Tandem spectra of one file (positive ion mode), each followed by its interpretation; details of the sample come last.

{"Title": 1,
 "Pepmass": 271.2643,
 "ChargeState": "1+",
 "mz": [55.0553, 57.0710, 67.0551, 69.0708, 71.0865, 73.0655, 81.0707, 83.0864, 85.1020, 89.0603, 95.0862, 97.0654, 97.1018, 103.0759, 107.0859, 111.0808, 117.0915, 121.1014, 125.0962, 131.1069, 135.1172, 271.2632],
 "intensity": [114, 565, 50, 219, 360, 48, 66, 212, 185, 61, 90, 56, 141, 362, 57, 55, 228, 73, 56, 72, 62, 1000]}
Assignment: Ion C17H35O2+, likely [M+H]+ of C17H34O2; structure open. Estimated probability 0.99. RT = 7.6 min.
Candidates for C17H34O2 [M+H]+, with the chance of each: Methyl hexadecanoate, CCCCCCCCCCCCCCCC(=O)OC (0.38); other (0.62)

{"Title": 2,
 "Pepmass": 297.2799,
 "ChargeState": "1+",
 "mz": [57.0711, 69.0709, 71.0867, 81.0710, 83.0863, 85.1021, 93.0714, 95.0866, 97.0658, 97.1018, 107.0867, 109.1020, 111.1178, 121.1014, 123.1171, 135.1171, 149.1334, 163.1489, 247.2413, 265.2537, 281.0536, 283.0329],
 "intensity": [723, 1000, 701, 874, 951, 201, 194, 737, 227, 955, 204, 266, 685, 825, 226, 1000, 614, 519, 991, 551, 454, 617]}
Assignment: The ion is C19H37O2+. Likely class: Fatty Acyls. Estimated probability 1.00. RT = 7.5 min

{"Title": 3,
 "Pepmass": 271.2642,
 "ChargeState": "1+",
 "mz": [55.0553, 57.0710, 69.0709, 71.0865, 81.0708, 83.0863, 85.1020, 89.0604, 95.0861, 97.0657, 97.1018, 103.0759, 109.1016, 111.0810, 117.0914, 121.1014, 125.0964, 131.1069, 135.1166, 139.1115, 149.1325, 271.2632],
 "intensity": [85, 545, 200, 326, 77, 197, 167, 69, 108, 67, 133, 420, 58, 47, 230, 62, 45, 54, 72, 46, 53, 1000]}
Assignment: Ion C17H35O2+, likely [M+H]+ of C17H34O2; structure open. Estimated probability 0.99. RT = 7.5 min.
Candidates for C17H34O2 [M+H]+, with the chance of each: Methyl hexadecanoate, CCCCCCCCCCCCCCCC(=O)OC (0.38); other (0.62)

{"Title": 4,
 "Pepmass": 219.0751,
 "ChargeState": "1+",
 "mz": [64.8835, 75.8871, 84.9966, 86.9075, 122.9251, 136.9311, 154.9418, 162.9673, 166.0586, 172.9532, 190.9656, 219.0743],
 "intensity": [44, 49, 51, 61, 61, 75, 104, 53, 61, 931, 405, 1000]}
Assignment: Not annotated. RT = 7.5 min

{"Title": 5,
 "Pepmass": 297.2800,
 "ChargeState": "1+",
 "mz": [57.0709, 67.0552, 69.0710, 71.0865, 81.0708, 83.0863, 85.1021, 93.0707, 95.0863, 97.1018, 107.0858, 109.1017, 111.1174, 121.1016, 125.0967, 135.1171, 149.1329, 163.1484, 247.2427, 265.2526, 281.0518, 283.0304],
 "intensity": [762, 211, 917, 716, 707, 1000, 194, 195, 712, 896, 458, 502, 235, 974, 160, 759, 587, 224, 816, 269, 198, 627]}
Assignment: The ion is C19H37O2+. Estimated probability 1.00. RT = 7.6 min

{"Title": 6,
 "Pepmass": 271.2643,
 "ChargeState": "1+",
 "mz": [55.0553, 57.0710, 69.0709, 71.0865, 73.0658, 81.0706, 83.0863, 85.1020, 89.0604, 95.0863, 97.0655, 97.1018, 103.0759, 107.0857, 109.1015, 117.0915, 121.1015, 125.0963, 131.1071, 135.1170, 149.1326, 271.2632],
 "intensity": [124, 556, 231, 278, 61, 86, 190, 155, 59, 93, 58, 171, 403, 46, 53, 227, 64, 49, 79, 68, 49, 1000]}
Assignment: Ion C17H35O2+, likely [M+H]+ of C17H34O2; structure open. Estimated probability 0.99. RT = 7.5 min.
Candidates for C17H34O2 [M+H]+, with the chance of each: Methyl hexadecanoate, CCCCCCCCCCCCCCCC(=O)OC (0.38); other (0.62)

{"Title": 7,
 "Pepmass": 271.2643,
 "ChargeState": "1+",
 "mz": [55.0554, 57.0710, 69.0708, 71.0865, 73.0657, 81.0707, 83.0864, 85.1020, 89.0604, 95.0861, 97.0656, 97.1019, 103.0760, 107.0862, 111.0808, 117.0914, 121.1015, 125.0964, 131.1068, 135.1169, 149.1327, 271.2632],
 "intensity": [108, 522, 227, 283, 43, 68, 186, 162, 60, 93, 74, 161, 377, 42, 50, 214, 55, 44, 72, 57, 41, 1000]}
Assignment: Ion C17H35O2+, likely [M+H]+ of C17H34O2; structure open. Estimated probability 0.99. RT = 7.5 min.
Candidates for C17H34O2 [M+H]+, with the chance of each: Methyl hexadecanoate, CCCCCCCCCCCCCCCC(=O)OC (0.38); other (0.62)

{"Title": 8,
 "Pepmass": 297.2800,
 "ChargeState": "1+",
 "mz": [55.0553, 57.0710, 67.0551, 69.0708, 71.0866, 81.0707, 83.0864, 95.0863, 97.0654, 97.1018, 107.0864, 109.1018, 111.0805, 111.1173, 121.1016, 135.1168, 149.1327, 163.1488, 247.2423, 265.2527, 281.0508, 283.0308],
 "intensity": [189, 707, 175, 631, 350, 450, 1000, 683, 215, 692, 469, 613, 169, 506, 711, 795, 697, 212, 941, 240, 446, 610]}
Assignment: The ion is C19H37O2+. Estimated probability 1.00. RT = 7.5 min

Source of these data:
Source: Streptomyces coelicolor
Instrument: Diones UltiMate 3000
Preparation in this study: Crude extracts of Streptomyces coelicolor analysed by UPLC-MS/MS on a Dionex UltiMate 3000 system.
Data set: Streptomyces data August 2019
Repository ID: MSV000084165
